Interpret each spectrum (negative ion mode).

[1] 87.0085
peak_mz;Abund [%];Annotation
41.003;1.84;C2HO-
43.019;6.46;C2H3O-
44.014;0.73;
44.998;1.39;CHO2-
59.014;0.76;C2H3O2-
74.994;1.77;
87.009;100.00;C3H3O3- precursor
-> Ion formula C3H3O3-; adduct and structure open. Estimated probability 1.00. RT = 32 s CE 30.

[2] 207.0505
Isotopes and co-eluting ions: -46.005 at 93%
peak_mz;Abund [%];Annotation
59.014;26.10;C2H3O2-
73.030;40.19;C3H5O2-
101.941;46.24;
117.936;31.79;
133.051;17.90;C5H9O4-
145.931;25.66;
161.045;100.00;C6H9O5-
162.982;37.11;
-> Ion formula C7H11O7-; adduct and structure open. Estimated probability 1.00. RT = 33 s CE 30.

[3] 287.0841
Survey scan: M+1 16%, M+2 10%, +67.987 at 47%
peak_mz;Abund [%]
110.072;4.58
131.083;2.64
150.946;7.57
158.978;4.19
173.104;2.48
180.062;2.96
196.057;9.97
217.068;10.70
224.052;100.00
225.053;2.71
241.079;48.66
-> Unassigned. RT = 33 s CE 30.

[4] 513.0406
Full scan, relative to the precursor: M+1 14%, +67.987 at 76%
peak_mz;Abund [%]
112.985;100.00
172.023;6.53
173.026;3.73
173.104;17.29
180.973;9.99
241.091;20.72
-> Unassigned. RT = 35 s CE 30.

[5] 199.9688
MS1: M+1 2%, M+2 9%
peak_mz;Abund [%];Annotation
74.007;43.51;C2H4NS-
80.965;89.70;HO3S-
112.937;12.43;HO3S2-
120.012;29.66;C3H6NO2S-
136.007;100.00;C3H6NO3S-
162.839;3.19;
164.836;2.82;
199.969;71.92;C3H6NO5S2- precursor
-> C3H7NO5S2, seen as [M-H]-. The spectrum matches Cysteine-S-sulfate, NC(CSS(=O)(=O)O)C(=O)O (MSI level 2). A positional isomer or stereoisomer could give the same spectrum. Compound class: Carboxylic acids and derivatives. RT = 38 s CE 30.

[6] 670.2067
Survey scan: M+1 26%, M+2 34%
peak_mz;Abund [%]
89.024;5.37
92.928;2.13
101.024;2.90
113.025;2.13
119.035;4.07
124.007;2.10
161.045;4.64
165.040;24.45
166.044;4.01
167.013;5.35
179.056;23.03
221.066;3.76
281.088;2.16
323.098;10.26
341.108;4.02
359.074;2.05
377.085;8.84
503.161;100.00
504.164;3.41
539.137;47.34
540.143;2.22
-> Unknown. RT = 39 s CE 30.

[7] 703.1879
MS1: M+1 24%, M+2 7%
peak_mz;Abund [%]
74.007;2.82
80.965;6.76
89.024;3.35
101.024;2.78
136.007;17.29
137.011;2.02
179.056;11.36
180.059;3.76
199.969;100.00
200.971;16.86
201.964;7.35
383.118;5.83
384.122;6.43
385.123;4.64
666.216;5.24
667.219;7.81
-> Unknown. RT = 40 s CE 30.

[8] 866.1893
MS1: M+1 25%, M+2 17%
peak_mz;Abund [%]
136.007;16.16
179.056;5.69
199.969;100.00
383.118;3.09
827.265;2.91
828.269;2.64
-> No annotation. RT = 40 s CE 30.

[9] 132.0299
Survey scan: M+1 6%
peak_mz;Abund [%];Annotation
71.014;6.16;C3H3O2-
72.009;2.32;
88.040;81.35;C3H6NO2-
89.036;9.12;
114.019;7.00;C4H4NO3-
115.003;28.05;C4H3O4-
132.030;100.00;C4H6NO4- precursor
-> C4H7NO4, seen as [M-H]-; assigned to Aspartic acid, NC(CC(=O)O)C(=O)O. Likely class: Carboxylic acids and derivatives. Estimated probability 0.97. RT = 41 s CE 30.
Chance of each structure for C4H7NO4 [M-H]-: Aspartic acid, NC(CC(=O)O)C(=O)O, p=0.97; not listed, p=0.03

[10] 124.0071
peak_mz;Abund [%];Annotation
79.957;7.76;
94.981;1.11;CH3O3S-
106.981;0.74;C2H3O3S-
124.007;100.00;C2H6NO3S- precursor
-> C2H7NO3S, seen as [M-H]-; assigned to Taurine, NCCS(=O)(=O)O. Likely class: Organic sulfonic acids and derivatives. Estimated probability 0.92. RT = 41 s CE 30.
Chance of each structure for C2H7NO3S [M-H]-: Taurine, NCCS(=O)(=O)O, p=0.92; not listed, p=0.08

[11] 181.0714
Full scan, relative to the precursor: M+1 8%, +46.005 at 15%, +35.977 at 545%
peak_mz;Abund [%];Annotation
59.014;28.34;C2H3O2-
71.014;21.53;C3H3O2-
73.029;12.60;C3H5O2-
75.009;1.68;
77.001;1.30;
80.965;16.19;
85.029;6.00;C4H5O2-
89.024;53.86;C3H5O3-
97.030;2.47;C5H5O2-
101.024;39.45;C4H5O3-
103.040;1.39;
113.024;5.91;C5H5O3-
115.040;4.35;C5H7O3-
119.035;12.54;C4H7O4-
124.007;15.95;
131.035;2.02;C5H7O4-
136.991;1.43;
138.067;4.22;
145.062;2.99;
149.046;3.12;C5H9O5-
163.061;7.91;C6H11O5-
181.072;100.00;C6H13O6- precursor
-> C6H14O6, [M-H]-: Mannitol or an isomer (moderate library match). OCC(O)C(O)C(O)C(O)CO. Class: Organic oxygen compounds > Organooxygen compounds. RT = 41 s CE 30.

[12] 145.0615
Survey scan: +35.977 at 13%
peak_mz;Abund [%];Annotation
41.998;3.34;
72.045;3.49;C3H6NO-
74.025;16.17;C2H4NO2- glycinate
84.045;11.80;C4H6NO-
88.040;1.90;
98.024;2.41;C4H4NO2-
101.072;6.43;C4H9N2O-
102.056;48.17;C4H8NO2-
104.035;2.40;
109.040;24.30;C5H5N2O-
116.035;15.53;C4H6NO3-
127.051;70.46;C5H7N2O2-
128.035;58.40;C5H6NO3-
145.062;100.00;C5H9N2O3- precursor
-> Putatively Glutamine (C5H10N2O3, [M-H]-): NC(=O)CCC(N)C(=O)O. Compound class: Carboxylic acids and derivatives. RT = 41 s CE 30.

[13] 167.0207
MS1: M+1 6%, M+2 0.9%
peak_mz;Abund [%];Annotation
41.998;1.91;CNO-
69.009;0.68;
96.020;1.88;C3H2N3O-
124.015;26.17;C4H2N3O2-
167.021;100.00;C5H3N4O3- precursor
-> Ion formula C5H3N4O3-; adduct and structure open. Likely class: Imidazopyrimidines. Estimated probability 1.00. RT = 42 s CE 30.

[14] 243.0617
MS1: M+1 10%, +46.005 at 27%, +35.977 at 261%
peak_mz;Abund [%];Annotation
110.025;25.42;C5H4NO2-
111.020;4.35;C4H3N2O2- (piece *c1c[nH]c(=O)[nH]c1=O)
114.056;3.82;
127.051;5.61;
128.035;4.43;
140.035;11.77;C6H6NO3-
152.035;5.93;
153.030;100.00;C6H5N2O3-
183.041;13.34;C7H7N2O4-
199.108;2.12;
200.056;10.91;
243.062;19.12;C9H11N2O6- precursor
-> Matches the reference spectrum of Pseudouridine. Formula C9H12N2O6, ion [M-H]-, structure O=c1[nH]cc(C2OC(CO)C(O)C2O)c(=O)[nH]1. (Nucleosides, nucleotides, and analogues / Nucleoside and nucleotide analogues). RT = 42 s CE 30.

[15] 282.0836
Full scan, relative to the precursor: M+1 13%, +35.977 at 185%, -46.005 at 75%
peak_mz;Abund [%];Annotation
150.042;100.00;C5H4N5O-
221.951;5.83;
282.084;29.25;C10H12N5O5- precursor
-> Ion formula C10H12N5O5-; adduct and structure open. Estimated probability 1.00. RT = 43 s CE 30.

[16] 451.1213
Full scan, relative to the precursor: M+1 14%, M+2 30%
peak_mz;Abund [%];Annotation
59.014;6.71;C2H3O2-
71.014;5.11;C3H3O2-
89.024;18.74;C3H5O3-
92.928;7.70;
94.925;73.00;
94.981;3.30;
101.024;11.50;C4H5O3-
108.902;28.64;
113.024;8.12;C5H5O3-
119.035;12.44;C4H7O4-
125.024;4.35;C6H5O3-
179.056;15.71;C6H11O6-
221.953;5.10;
235.082;3.74;
253.092;5.00;C9H17O8-
263.078;3.36;
269.962;22.34;
287.973;8.27;
405.263;9.54;
415.144;100.00;C15H27O13-
415.215;4.31;
451.120;19.13;C15H28ClO13- precursor
-> C15H28ClO13-; most likely C15H28O13 as [M+Cl]-. No structure assigned. Estimated probability 0.94. RT = 44 s CE 30.

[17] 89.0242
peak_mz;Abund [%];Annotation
41.003;1.62;C2HO-
43.019;14.81;C2H3O-
59.014;6.73;C2H3O2-
71.014;1.91;C3H3O2-
87.009;0.52;
89.024;100.00;C3H5O3- precursor
-> Ion formula C3H5O3-; adduct and structure open. May be an in-source fragment. Estimated probability 1.00. RT = 44 s CE 30.

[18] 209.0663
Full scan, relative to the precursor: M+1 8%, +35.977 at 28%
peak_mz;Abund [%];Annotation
57.035;9.67;C3H5O-
59.014;17.02;C2H3O2-
61.988;6.54;
71.014;4.45;C3H3O2-
80.965;4.69;
85.029;54.83;C4H5O2-
87.009;44.36;C3H3O3-
89.024;13.31;C3H5O3-
92.928;11.97;
99.009;10.10;C4H3O3-
115.040;6.94;C5H7O3-
124.007;18.19;
127.870;23.58;
129.019;44.68;C5H5O4-
129.867;11.76;
131.082;17.57;
149.045;3.88;C5H9O5-
159.030;12.04;C6H7O5-
164.835;5.06;
165.844;10.05;
173.104;45.97;
209.066;100.00;C7H13O7- precursor
-> Ion formula C7H13O7-; adduct and structure open. Estimated probability 1.00. RT = 44 s CE 30.

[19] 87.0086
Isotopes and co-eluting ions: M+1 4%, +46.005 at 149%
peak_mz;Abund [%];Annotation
40.918;0.84;
41.003;2.63;C2HO-
43.019;8.42;C2H3O-
87.009;100.00;C3H3O3- precursor
-> Ion formula C3H3O3-; adduct and structure open. May be an in-source fragment. Estimated probability 1.00. RT = 44 s CE 30.

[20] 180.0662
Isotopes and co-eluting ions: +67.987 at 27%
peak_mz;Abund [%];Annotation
44.998;1.06;
59.014;4.16;
60.017;1.41;
71.014;2.27;
72.009;11.80;C2H2NO2-
74.025;3.30;C2H4NO2- glycinate
78.986;1.30;
80.965;1.77;
89.024;5.35;
90.028;1.32;
92.920;1.69;
93.034;8.26;C6H5O- (piece *c1ccc(O)cc1)
94.925;1.02;
101.024;1.57;
106.042;2.49;
107.050;1.31;C7H7O- (piece *Cc1ccc(O)cc1)
119.050;15.42;C8H7O-
136.076;3.02;C8H10NO-
136.910;1.75;
143.865;2.08;
163.040;46.17;C9H7O3-
180.066;100.00;C9H10NO3- precursor
-> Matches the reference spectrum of Tyrosine. Formula C9H11NO3, ion [M-H]-, structure NC(Cc1ccc(O)cc1)C(=O)O. Belongs to Organic acids and derivatives / Carboxylic acids and derivatives. RT = 44 s CE 30.

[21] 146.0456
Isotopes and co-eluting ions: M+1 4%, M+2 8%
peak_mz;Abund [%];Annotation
61.988;7.75;
72.045;3.70;C3H6NO-
74.025;11.05;C2H4NO2-
84.045;6.23;C4H6NO-
98.025;2.44;
102.056;85.40;C4H8NO2-
104.035;2.36;
116.035;16.60;C4H6NO3-
128.035;63.67;C5H6NO3-
146.046;100.00;C5H8NO4- precursor
-> Ion formula C5H8NO4-; adduct and structure open. Likely class: Carboxylic acids and derivatives. Estimated probability 1.00. RT = 46 s CE 30.

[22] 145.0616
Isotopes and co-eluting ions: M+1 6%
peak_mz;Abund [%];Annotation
41.998;4.51;
74.025;8.25;C2H4NO2-
84.045;7.36;C4H6NO-
87.008;2.28;C3H3O3-
99.056;1.66;C4H7N2O-
101.072;6.19;C4H9N2O-
102.056;31.52;C4H8NO2-
109.041;24.67;C5H5N2O-
116.035;5.32;C4H6NO3-
127.051;72.71;C5H7N2O2-
128.035;43.33;C5H6NO3-
145.062;100.00;C5H9N2O3- precursor
-> [M-H]-, C5H10N2O3, NC(=O)CCC(N)C(=O)O, Glutamine [level 2] Ambiguous: Ala-gly (CC(N)C(=O)NCC(=O)O) fits too. Class: Organic acids and derivatives > Carboxylic acids and derivatives. RT = 46 s CE 30.

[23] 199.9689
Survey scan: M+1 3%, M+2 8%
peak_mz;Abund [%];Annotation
74.007;40.48;C2H4NS-
80.965;88.09;HO3S-
112.937;11.48;HO3S2-
120.012;30.91;C3H6NO2S-
136.007;100.00;C3H6NO3S-
199.969;67.29;C3H6NO5S2- precursor
-> C3H7NO5S2, seen as [M-H]-. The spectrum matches Cysteine-S-sulfate, NC(CSS(=O)(=O)O)C(=O)O (MSI level 2). A positional isomer or stereoisomer could give the same spectrum. Compound class: Organic acids and derivatives > Carboxylic acids and derivatives. RT = 46 s CE 30.

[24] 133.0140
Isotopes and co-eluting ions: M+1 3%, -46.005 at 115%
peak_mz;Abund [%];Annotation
43.019;2.78;
59.014;2.21;
71.014;20.37;C3H3O2-
72.993;5.92;C2HO3-
87.009;2.58;
89.024;5.90;C3H5O3-
89.043;2.79;
115.003;100.00;C4H3O4-
116.007;2.97;
133.014;81.88;C4H5O5- precursor
-> Ion formula C4H5O5-; adduct and structure open. Likely class: Hydroxy acids and derivatives. May be an in-source fragment. Estimated probability 1.00. RT = 46 s CE 30.

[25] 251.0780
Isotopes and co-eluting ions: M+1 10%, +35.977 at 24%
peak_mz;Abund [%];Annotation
80.965;2.78;
89.024;2.15;
135.031;62.84;C5H3N4O-
161.046;5.55;C7H5N4O-
170.045;1.75;
193.034;1.30;
205.967;1.45;
251.078;100.00;C10H11N4O4- precursor
-> Ion formula C10H11N4O4-; adduct and structure open. Likely class: Purine nucleosides. Estimated probability 1.00. RT = 48 s CE 30.

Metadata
Organism or sample type: Mus musculus
Mass spectrometer: Thermo Orbitrap Exploris 120
Dose: 12 mg/kg
Treatment: sodium fluoride (gavage)
Extract: 80% methanol-water
Material: ileal contents
Strain: C57BL/6J
Time: 8 weeks
Dataset: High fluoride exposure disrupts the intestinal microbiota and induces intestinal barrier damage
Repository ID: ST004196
